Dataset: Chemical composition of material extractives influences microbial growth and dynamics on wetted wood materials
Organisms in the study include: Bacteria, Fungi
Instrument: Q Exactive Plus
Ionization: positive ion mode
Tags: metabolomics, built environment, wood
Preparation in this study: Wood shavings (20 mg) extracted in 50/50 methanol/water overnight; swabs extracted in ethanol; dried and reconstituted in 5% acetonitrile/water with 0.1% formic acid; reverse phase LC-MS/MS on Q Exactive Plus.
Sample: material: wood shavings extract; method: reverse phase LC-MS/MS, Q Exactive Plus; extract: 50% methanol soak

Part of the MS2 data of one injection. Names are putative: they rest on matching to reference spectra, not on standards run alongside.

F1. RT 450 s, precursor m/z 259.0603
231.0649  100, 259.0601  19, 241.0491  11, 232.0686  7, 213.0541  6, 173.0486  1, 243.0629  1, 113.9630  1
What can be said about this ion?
Ion formula C14H11O5+; adduct and structure open. Estimated probability 0.97.
Peak assignments: 259.0601 = C14H11O5+ precursor; 241.0491 = C14H9O4+ (loss of H2O); 231.0649 = C13H11O4+ (loss of CO); 213.0541 = C13H9O3+ (loss of CH2O2)

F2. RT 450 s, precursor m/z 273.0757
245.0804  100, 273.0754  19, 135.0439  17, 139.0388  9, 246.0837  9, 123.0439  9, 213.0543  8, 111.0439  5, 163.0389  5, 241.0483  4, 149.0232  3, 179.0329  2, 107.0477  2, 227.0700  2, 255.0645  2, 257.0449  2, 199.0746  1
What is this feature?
C15H13O5+; most likely C15H12O5 as [M+H]+. No structure assigned. Estimated probability 0.89.
Peak assignments: 273.0754 = C15H13O5+ precursor; 245.0804 = C14H13O4+ (loss of CO); 213.0543 = C13H9O3+ (loss of C2H4O2); 163.0389 = C9H7O3+; 139.0388 = C7H7O3+; 135.0439 = C8H7O2+; 123.0439 = C7H7O2+; 111.0439 = C6H7O2+

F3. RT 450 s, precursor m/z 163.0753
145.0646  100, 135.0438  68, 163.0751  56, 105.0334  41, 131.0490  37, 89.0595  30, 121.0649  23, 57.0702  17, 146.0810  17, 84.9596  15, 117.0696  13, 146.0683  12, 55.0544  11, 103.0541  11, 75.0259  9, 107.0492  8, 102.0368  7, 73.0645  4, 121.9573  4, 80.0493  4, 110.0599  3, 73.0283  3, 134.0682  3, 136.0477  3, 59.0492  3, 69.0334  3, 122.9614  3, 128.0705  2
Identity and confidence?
Ion formula C10H11O2+; adduct and structure open. May be an in-source fragment. Estimated probability 1.00.
Peak assignments: 163.0751 = C10H11O2+ precursor; 145.0646 = C10H9O+ (loss of H2O); 135.0438 = C8H7O2+ (loss of C2H4); 131.0490 = C9H7O+ (loss of CH4O); 121.0649 = C8H9O+ (loss of C2H2O); 117.0696 = C9H9+ (loss of CH2O2); 107.0492 = C7H7O+ (loss of C3H4O); 105.0334 = C7H5O+ (loss of C3H6O); 103.0541 = C8H7+ (loss of C2H4O2); 55.0544 = C4H7+

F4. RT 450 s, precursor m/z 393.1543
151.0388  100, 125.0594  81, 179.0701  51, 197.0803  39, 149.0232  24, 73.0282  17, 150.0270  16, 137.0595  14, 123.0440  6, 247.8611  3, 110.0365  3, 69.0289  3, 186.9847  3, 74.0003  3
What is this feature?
Ion formula C20H25O8+; adduct and structure open. Estimated probability 1.00.
Peak assignments: 197.0803 = C10H13O4+; 179.0701 = C10H11O3+; 151.0388 = C8H7O3+; 149.0232 = C8H5O3+; 137.0595 = C8H9O2+; 125.0594 = C7H9O2+; 123.0440 = C7H7O2+; 73.0282 = C3H5O2+

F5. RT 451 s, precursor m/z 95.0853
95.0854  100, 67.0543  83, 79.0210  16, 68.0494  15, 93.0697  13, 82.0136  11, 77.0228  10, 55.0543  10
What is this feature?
Ion formula C7H11+; adduct and structure open. May be an in-source fragment. Estimated probability 1.00.
Peak assignments: 95.0854 = C7H11+ precursor; 67.0543 = C5H7+ (loss of C2H4); 55.0543 = C4H7+ (loss of C3H4)

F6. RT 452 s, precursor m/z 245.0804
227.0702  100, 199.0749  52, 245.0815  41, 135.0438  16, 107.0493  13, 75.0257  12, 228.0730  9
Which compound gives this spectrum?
Ion formula C14H13O4+; adduct and structure open. Estimated probability 1.00.
Peak assignments: 245.0815 = C14H13O4+ precursor; 227.0702 = C14H11O3+ (loss of H2O); 199.0749 = C13H11O2+ (loss of CH2O2); 135.0438 = C8H7O2+; 107.0493 = C7H7O+

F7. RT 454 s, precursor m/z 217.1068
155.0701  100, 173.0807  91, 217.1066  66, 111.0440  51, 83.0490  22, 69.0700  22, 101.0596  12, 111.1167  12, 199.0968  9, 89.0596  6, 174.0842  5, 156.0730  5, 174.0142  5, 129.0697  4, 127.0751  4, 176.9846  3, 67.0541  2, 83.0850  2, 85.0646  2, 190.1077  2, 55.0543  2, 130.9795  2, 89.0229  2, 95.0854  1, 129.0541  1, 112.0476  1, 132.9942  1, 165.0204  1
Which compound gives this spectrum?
Ion formula C10H17O5+; adduct and structure open. Estimated probability 0.99.
Peak assignments: 217.1066 = C10H17O5+ precursor; 199.0968 = C10H15O4+ (loss of H2O); 173.0807 = C8H13O4+ (loss of C2H4O); 155.0701 = C8H11O3+ (loss of C2H6O2); 111.1167 = C8H15+; 111.0440 = C6H7O2+; 101.0596 = C5H9O2+; 89.0596 = C4H9O2+; 83.0490 = C5H7O+; 69.0700 = C5H9+

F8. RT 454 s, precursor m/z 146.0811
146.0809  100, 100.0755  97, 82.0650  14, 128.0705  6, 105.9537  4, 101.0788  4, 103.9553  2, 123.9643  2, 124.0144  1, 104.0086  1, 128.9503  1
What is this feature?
Ion formula C6H12NO3+; adduct and structure open. Estimated probability 1.00.
Peak assignments: 146.0809 = C6H12NO3+ precursor; 128.0705 = C6H10NO2+ (loss of H2O); 100.0755 = C5H10NO+ (loss of CH2O2); 82.0650 = C5H8N+ (loss of CH2O2 + H2O)

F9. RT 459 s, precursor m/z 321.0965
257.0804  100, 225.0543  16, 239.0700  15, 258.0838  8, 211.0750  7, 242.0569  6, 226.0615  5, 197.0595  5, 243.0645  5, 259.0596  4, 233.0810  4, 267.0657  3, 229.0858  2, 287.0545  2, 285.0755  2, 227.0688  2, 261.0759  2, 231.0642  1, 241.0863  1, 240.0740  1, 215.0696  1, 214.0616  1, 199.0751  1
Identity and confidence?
C16H17O7+; most likely C16H16O7 as [M+H]+. No structure assigned. Estimated probability 0.99.
Peak assignments: 259.0596 = C14H11O5+ (loss of C2H6O2); 257.0804 = C15H13O4+ (loss of CH2O2 + H2O); 243.0645 = C14H11O4+ (loss of C2H6O3); 239.0700 = C15H11O3+ (loss of CH6O4); 225.0543 = C14H9O3+ (loss of C2H8O4); 211.0750 = C14H11O2+; 197.0595 = C13H9O2+

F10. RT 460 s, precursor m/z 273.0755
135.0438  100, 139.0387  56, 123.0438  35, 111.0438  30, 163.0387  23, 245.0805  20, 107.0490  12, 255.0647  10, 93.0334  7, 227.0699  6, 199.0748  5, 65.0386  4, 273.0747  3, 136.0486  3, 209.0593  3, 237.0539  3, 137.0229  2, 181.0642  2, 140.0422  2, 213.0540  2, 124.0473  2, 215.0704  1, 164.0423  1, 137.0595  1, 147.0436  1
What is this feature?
Level 3: related to the [M+H]+ ion of Dihydrodaidzein, O=C1c2ccc(O)cc2OCC1c1ccc(O)cc1, with +O (+15.9949 Da). 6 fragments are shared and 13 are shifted. Ion C15H13O5+, neutral C15H12O5. Most simply an extra oxygen (hydroxylated or oxidized form), position undetermined. The formula is firmer than the structure.
Peak assignments: 273.0747 = C15H13O5+ precursor; 255.0647 = C15H11O4+ (loss of H2O); 245.0805 = C14H13O4+ (loss of CO); 227.0699 = C14H11O3+ (loss of CH2O2); 215.0704 = C13H11O3+ (loss of C2H2O2); 213.0540 = C13H9O3+ (loss of C2H4O2); 209.0593 = C14H9O2+ (loss of CH2O2 + H2O); 199.0748 = C13H11O2+ (loss of C2H2O3); 181.0642 = C13H9O+ (loss of C2H4O4); 163.0387 = C9H7O3+; 147.0436 = C9H7O2+; 139.0387 = C7H7O3+; 137.0595 = C8H9O2+; 137.0229 = C7H5O3+; 135.0438 = C8H7O2+; 123.0438 = C7H7O2+; 111.0438 = C6H7O2+; 107.0490 = C7H7O+; 93.0334 = C6H5O+

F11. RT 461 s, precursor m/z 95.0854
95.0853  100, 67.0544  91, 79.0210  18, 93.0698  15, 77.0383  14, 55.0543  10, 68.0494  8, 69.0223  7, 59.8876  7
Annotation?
Ion formula C7H11+; adduct and structure open. May be an in-source fragment. Estimated probability 1.00.
Peak assignments: 95.0853 = C7H11+ precursor; 67.0544 = C5H7+ (loss of C2H4); 55.0543 = C4H7+ (loss of C3H4)

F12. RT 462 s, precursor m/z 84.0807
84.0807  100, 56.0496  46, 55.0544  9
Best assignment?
Ion formula C5H10N+; adduct and structure open. Estimated probability 1.00.
Peak assignments: 84.0807 = C5H10N+ precursor; 56.0496 = C3H6N+ (loss of C2H4); 55.0544 = C4H7+ (loss of CH3N)

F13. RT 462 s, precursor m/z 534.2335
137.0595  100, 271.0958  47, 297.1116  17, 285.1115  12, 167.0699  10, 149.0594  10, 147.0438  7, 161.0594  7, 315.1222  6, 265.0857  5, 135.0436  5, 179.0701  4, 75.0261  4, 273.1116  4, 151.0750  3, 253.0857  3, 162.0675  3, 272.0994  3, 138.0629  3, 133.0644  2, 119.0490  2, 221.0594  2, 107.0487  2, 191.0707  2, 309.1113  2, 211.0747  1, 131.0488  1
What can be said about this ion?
C27H36NO10+; most likely C27H32O10 as [M+NH4]+. No structure assigned. Likely class: Dibenzylbutane lignans. Estimated probability 0.98.
Peak assignments: 315.1222 = C18H19O5+; 297.1116 = C18H17O4+; 285.1115 = C17H17O4+; 271.0958 = C16H15O4+; 265.0857 = C17H13O3+; 167.0699 = C9H11O3+; 161.0594 = C10H9O2+; 149.0594 = C9H9O2+; 147.0438 = C9H7O2+; 137.0595 = C8H9O2+; 135.0436 = C8H7O2+
Possible structures for C27H32O10 [M+NH4]+ (probability): COc1cc(C(O)C(CO)Oc2ccc(C(O)C(CO)c3ccc(O)c(OC)c3)cc2OC)ccc1O: 0.44; COc1cc(C(O)C(CO)Oc2ccc(C(O)C(CO)Oc3ccccc3OC)cc2OC)ccc1O: 0.06; something else: 0.50

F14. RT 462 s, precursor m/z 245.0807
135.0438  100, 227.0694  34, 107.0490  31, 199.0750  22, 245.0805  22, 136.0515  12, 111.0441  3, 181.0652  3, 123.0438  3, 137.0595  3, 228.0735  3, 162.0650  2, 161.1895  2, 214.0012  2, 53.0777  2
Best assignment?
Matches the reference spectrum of piceatannol. Formula C14H12O4, ion [M+H]+, structure Oc1cc(O)cc(C=Cc2ccc(O)c(O)c2)c1. Co-elutes with F10, which gives this ion as a fragment: possibly formed in the source.
Peak assignments: 245.0805 = C14H13O4+ precursor; 227.0694 = C14H11O3+ (loss of H2O); 199.0750 = C13H11O2+ (loss of CH2O2); 181.0652 = C13H9O+ (loss of CH2O2 + H2O); 137.0595 = C8H9O2+; 136.0515 = C8H8O2+•; 135.0438 = C8H7O2+; 123.0438 = C7H7O2+; 111.0441 = C6H7O2+; 107.0490 = C7H7O+

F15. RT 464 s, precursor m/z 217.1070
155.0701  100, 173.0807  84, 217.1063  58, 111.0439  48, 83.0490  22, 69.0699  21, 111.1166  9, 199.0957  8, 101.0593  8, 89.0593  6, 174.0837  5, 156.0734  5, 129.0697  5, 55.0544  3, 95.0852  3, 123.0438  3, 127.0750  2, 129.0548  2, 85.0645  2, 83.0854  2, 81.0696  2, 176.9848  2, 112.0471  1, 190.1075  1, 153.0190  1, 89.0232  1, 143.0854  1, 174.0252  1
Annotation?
Ion formula C10H17O5+; adduct and structure open. Estimated probability 0.99.
Peak assignments: 217.1063 = C10H17O5+ precursor; 199.0957 = C10H15O4+ (loss of H2O); 173.0807 = C8H13O4+ (loss of C2H4O); 155.0701 = C8H11O3+ (loss of C2H6O2); 111.1166 = C8H15+; 111.0439 = C6H7O2+; 101.0593 = C5H9O2+; 89.0593 = C4H9O2+; 83.0490 = C5H7O+; 69.0699 = C5H9+

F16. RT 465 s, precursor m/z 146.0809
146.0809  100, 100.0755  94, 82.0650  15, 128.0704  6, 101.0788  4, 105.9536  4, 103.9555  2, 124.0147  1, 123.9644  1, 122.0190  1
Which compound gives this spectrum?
Ion formula C6H12NO3+; adduct and structure open. Estimated probability 1.00.
Peak assignments: 146.0809 = C6H12NO3+ precursor; 128.0704 = C6H10NO2+ (loss of H2O); 100.0755 = C5H10NO+ (loss of CH2O2); 82.0650 = C5H8N+ (loss of CH2O2 + H2O)

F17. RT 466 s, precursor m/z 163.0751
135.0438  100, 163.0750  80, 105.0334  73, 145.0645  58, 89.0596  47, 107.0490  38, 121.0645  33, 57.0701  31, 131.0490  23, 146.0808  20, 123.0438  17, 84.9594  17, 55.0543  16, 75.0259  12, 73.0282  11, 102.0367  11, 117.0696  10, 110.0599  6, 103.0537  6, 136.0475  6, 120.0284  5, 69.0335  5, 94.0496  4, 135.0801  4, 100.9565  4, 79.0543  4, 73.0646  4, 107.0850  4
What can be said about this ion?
Ion formula C10H11O2+; adduct and structure open. May be an in-source fragment. Estimated probability 1.00.
Peak assignments: 163.0750 = C10H11O2+ precursor; 145.0645 = C10H9O+ (loss of H2O); 135.0801 = C9H11O+ (loss of CO); 135.0438 = C8H7O2+ (loss of C2H4); 131.0490 = C9H7O+ (loss of CH4O); 123.0438 = C7H7O2+ (loss of C3H4); 121.0645 = C8H9O+ (loss of C2H2O); 117.0696 = C9H9+ (loss of CH2O2); 107.0490 = C7H7O+ (loss of C3H4O); 105.0334 = C7H5O+ (loss of C3H6O); 103.0537 = C8H7+ (loss of C2H4O2); 79.0543 = C6H7+ (loss of C4H4O2); 73.0282 = C3H5O2+ (loss of C7H6); 69.0335 = C4H5O+ (loss of C6H6O); 55.0543 = C4H7+

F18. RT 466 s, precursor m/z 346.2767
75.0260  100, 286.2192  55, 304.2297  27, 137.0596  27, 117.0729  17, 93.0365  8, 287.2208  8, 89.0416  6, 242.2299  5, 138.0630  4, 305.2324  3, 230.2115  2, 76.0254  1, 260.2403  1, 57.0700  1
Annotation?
Formula C19H39NO2S ([M+H]+), rings plus double bonds: 1. No structure assigned.
Peak assignments: 304.2297 = C16H34NO2S+ (loss of C3H6); 286.2192 = C16H32NOS+ (loss of C3H8O); 117.0729 = C6H13S+; 93.0365 = C3H9OS+; 89.0416 = C4H9S+; 75.0260 = C3H7S+

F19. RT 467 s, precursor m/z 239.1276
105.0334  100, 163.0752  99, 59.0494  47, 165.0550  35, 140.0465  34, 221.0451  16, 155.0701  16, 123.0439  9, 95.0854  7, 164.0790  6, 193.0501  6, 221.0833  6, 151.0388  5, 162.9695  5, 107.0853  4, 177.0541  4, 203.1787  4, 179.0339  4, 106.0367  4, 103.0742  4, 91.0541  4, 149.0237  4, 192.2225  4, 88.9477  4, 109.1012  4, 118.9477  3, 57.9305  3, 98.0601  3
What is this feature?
C13H19O4+; most likely C13H18O4 as [M+H]+. No structure assigned. Estimated probability 0.93.
Peak assignments: 177.0541 = C10H9O3+ (loss of C3H10O); 165.0550 = C9H9O3+ (loss of C4H10O); 163.0752 = C10H11O2+ (loss of C3H8O2); 155.0701 = C8H11O3+ (loss of C5H8O); 151.0388 = C8H7O3+ (loss of C5H12O); 140.0465 = C7H8O3+•; 123.0439 = C7H7O2+; 107.0853 = C8H11+; 105.0334 = C7H5O+; 95.0854 = C7H11+; 59.0494 = C3H7O+
Possible structures for C13H18O4 [M+H]+ (probability): 2-[2-(2-methoxyethoxy)ethoxy]-1-phenylethanone, COCCOCCOCC(=O)c1ccccc1: 0.14; 1-(2-hydroxypropoxy)propan-2-yl benzoate, CC(O)COCC(C)OC(=O)c1ccccc1: 0.09; something else: 0.77

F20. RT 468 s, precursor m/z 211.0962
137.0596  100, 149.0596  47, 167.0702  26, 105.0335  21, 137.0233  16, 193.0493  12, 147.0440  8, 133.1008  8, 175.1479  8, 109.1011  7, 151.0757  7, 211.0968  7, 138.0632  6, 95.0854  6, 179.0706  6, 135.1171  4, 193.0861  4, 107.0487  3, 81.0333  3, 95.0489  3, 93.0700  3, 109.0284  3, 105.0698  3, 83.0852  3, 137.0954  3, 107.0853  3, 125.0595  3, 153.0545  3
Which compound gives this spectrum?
Ion formula C11H15O4+; adduct and structure open. Estimated probability 1.00.
Peak assignments: 211.0968 = C11H15O4+ precursor; 179.0706 = C10H11O3+ (loss of CH4O); 167.0702 = C9H11O3+ (loss of C2H4O); 151.0757 = C9H11O2+ (loss of C2H4O2); 149.0596 = C9H9O2+ (loss of C2H6O2); 147.0440 = C9H7O2+ (loss of C2H8O2); 137.0596 = C8H9O2+ (loss of C3H6O2); 137.0233 = C7H5O3+ (loss of C4H10O); 133.1008 = C10H13+ (loss of CH2O4); 109.1011 = C8H13+; 105.0335 = C7H5O+; 95.0854 = C7H11+

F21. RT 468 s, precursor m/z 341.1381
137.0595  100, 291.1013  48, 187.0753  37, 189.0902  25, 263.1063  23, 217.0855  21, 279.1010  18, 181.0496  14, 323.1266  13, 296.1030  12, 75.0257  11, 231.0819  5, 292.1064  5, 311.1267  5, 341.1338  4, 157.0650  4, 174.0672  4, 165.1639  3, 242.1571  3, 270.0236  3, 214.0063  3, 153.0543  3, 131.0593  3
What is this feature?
Ion formula C20H21O5+; adduct and structure open. May be an in-source fragment. Estimated probability 1.00.
Peak assignments: 323.1266 = C20H19O4+ (loss of H2O); 311.1267 = C19H19O4+ (loss of CH2O); 296.1030 = C18H16O4+•; 291.1013 = C19H15O3+ (loss of CH6O2); 279.1010 = C18H15O3+ (loss of C2H6O2); 263.1063 = C18H15O2+ (loss of C2H6O3); 217.0855 = C13H13O3+; 189.0902 = C12H13O2+; 187.0753 = C12H11O2+; 181.0496 = C9H9O4+; 137.0595 = C8H9O2+

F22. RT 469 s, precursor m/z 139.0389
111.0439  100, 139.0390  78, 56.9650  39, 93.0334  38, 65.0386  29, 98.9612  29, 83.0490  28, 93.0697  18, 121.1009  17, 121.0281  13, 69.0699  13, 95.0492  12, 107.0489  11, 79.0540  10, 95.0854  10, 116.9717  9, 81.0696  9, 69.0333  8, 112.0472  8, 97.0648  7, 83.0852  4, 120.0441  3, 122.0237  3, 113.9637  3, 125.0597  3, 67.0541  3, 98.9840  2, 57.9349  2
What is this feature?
Ion formula C7H7O3+; adduct and structure open. Estimated probability 1.00.
Peak assignments: 139.0390 = C7H7O3+ precursor; 121.0281 = C7H5O2+ (loss of H2O); 111.0439 = C6H7O2+ (loss of CO); 95.0492 = C6H7O+ (loss of CO2); 93.0334 = C6H5O+ (loss of CH2O2); 83.0490 = C5H7O+ (loss of C2O2); 69.0333 = C4H5O+ (loss of C3H2O2); 65.0386 = C5H5+ (loss of C2H2O3)
